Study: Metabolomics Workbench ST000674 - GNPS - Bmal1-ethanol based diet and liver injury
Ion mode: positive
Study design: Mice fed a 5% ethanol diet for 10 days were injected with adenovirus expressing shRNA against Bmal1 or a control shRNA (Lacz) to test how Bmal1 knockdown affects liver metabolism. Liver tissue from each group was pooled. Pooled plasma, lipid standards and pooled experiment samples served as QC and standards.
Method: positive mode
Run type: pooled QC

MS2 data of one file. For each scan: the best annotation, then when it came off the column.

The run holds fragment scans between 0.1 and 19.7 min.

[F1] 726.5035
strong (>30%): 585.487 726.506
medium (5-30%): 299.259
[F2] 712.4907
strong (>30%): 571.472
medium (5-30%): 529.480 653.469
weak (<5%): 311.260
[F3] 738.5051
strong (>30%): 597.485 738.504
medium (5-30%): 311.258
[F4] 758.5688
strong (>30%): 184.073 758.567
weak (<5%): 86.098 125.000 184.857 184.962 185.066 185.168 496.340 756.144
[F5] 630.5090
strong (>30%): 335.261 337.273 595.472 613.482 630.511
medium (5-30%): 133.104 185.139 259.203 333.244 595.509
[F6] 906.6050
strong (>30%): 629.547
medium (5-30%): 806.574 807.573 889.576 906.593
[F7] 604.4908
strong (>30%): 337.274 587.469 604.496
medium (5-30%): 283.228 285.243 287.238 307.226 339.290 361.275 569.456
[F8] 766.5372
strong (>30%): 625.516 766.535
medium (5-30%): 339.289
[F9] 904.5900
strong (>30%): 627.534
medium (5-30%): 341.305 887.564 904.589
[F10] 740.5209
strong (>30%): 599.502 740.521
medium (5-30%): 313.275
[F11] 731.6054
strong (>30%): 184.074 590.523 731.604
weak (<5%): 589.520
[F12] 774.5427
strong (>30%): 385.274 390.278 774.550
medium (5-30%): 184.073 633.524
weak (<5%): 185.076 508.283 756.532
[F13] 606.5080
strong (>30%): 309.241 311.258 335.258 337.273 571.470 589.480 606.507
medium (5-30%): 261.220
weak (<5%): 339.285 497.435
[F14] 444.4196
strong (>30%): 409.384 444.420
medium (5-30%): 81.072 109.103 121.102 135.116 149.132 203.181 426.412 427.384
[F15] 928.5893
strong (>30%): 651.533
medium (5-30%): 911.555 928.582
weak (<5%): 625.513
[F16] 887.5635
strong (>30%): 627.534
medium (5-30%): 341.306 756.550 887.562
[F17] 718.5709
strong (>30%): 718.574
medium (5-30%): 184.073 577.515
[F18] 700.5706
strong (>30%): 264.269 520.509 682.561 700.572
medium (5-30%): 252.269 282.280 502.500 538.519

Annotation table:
F1 (726.5035): Level 3: PE 35:4 | C40H72NO8P | [M+H]+. Retention 6.1 min.
Peak assignments: 299.259 C18H35O3+; 585.487 C38H65O4+ (C2H8NO4P lost); 726.506 precursor
F2 (712.4907): phosphatidylethanolamine; PE 34:4; C39H70NO8P; [M+H]+. Retention 5.6 min.
Peak assignments: 311.260 C19H35O3+; 571.472 C37H63O4+ (C2H8NO4P lost)
F3 (738.5051): Lipid: PE 36:5 (C41H72NO8P, [M+H]+). Retention 5.9 min.
Peak assignments: 311.258 C19H35O3+; 738.504 precursor
F4 (758.5688): phosphatidylcholine; PC 34:2; C42H80NO8P; [M+H]+. Retention 6.3 min.
Peak assignments: 125.000 C2H6O4P+; 184.073 C5H15NO4P+; 496.340 C24H51NO7P+; 758.567 precursor
F5 (630.5090): Formula only (level 4): ion C39H68NO5+; adduct uncertain. Retention 6.5 min.
Peak assignments: 333.244 C21H33O3+; 335.261 C24H33N+•; 595.472 C39H63O4+ (H2O + NH3 lost); 613.482 C39H65O5+ (NH3 lost); 630.511 precursor
F6 (906.6050): Level 3: PI 38:3 | C47H85O13P | [M+NH4]+. Retention 6.1 min.
Peak assignments: 807.573 C43H84O11P+ (C4H5NO2 lost)
F7 (604.4908): [M+NH4]+ of DG 34:5, C37H62O5 (rule-based lipid annotation). Retention 6.5 min.
Peak assignments: 283.228 C17H31O3+; 285.243 C17H33O3+; 287.238 C20H31O+; 307.226 C19H31O3+; 337.274 C21H37O3+; 339.290 C21H39O3+; 361.275 C23H37O3+; 569.456 C37H61O4+ (H2O + NH3 lost); 587.469 C37H63O5+ (NH3 lost); 604.496 precursor
F8 (766.5372): PE 38:5, C43H76NO8P, [M+H]+; phosphatidylethanolamine by its class-specific fragments. Retention 6.6 min.
Peak assignments: 339.289 C21H39O3+; 766.535 precursor
F9 (904.5900): Likely formula C47H83O13P ([M+NH4]+, ion C47H87NO13P+). Class: Glycerophospholipids. Retention 5.9 min.
Peak assignments: 341.305 C21H41O3+; 627.534 C41H71O4+; 887.564 C47H84O13P+ (NH3 lost); 904.589 precursor
F10 (740.5209): Ion formula C41H75NO8P+; adduct and structure open. Class: Glycerophospholipids. Estimated probability 1.00. Retention 6.5 min.
Peak assignments: 313.275 C19H37O3+; 599.502 C39H67O4+ (C2H8NO4P lost); 740.521 precursor
F11 (731.6054): sphingomyelin; SM 36:1;O2; C41H83N2O6P; [M+H]+. Retention 6.7 min.
Peak assignments: 184.074 C5H15NO4P+; 731.604 precursor
F12 (774.5427): Formula only (level 4): ion C45H77NO7P+; adduct uncertain. Retention 6.7 min.
Peak assignments: 184.073 C5H15NO4P+; 385.274 C25H37O3+; 390.278 C20H41NO4P+; 508.283 C27H43NO6P+; 756.532 C45H75NO6P+ (H2O lost); 774.550 precursor
F13 (606.5080): DG 34:4, C37H64O5, [M+NH4]+; diacylglycerol by its class-specific fragments. Retention 6.7 min.
Peak assignments: 309.241 C19H33O3+; 311.258 C19H35O3+; 335.258 C21H35O3+; 337.273 C21H37O3+; 497.435 C34H57O2+ (C3H11NO3 lost); 571.470 C37H63O4+ (H2O + NH3 lost); 606.507 precursor
F14 (444.4196): Ion formula C30H54NO+; adduct and structure open. Retention 6.1 min.
Structure candidates for C30H53NO [M+H]+, most likely first: CC(CCCC(C)(C)N)C1CCC2(C)C3=C(CCC12C)C1(C)CCC(O)C(C)(C)C1CC3 (16%); CC(C)=CCCC(C)(O)C1CCC2(C)C1CCC1C3(C)CCC(N)C(C)(C)C3CCC12C (7%); CC(C)C(N)CCC(C)C1CCC2(C)C3=C(CCC12C)C1(C)CCC(O)C(C)(C)C1CC3 (5%); CC(CCCC(C)(C)O)C1CCC2(C)C3=C(CCC12C)C1(C)CCC(N)C(C)(C)C1CC3 (4%); none of these (68%)
Peak assignments: 121.102 C9H13+; 135.116 C10H15+; 149.132 C11H17+; 203.181 C15H23+; 409.384 C30H49+ (H2O + NH3 lost); 426.412 C30H52N+ (H2O lost); 444.420 precursor
F15 (928.5893): PI 40:6, C49H83O13P, [M+NH4]+; phosphatidylinositol by its class-specific fragments. Retention 5.8 min.
F16 (887.5635): Likely formula C47H83O13P ([M+H]+, ion C47H84O13P+). Retention 5.9 min.
Peak assignments: 341.306 C21H41O3+; 627.534 C41H71O4+; 887.562 precursor
F17 (718.5709): Lipid: PC O-32:1 (C40H80NO7P, [M+H]+). Sum composition; the individual chains are not resolved. Retention 6.7 min.
Peak assignments: 184.073 C5H15NO4P+; 718.574 precursor
F18 (700.5706): Fragments are those of a hexosylceramide. Mass fits HexCer 18:1;O2/16:0, C40H77NO8, as [M+H]+. Double-bond positions are not determined. Retention 6.1 min.
Peak assignments: 252.269 C17H34N+; 264.269 C18H34N+; 282.280 C18H36NO+; 502.500 C34H64NO+ (C6H14O7 lost); 520.509 C34H66NO2+ (C6H12O6 lost); 538.519 C34H68NO3+ (C6H10O5 lost); 682.561 C40H76NO7+ (H2O lost); 700.572 precursor
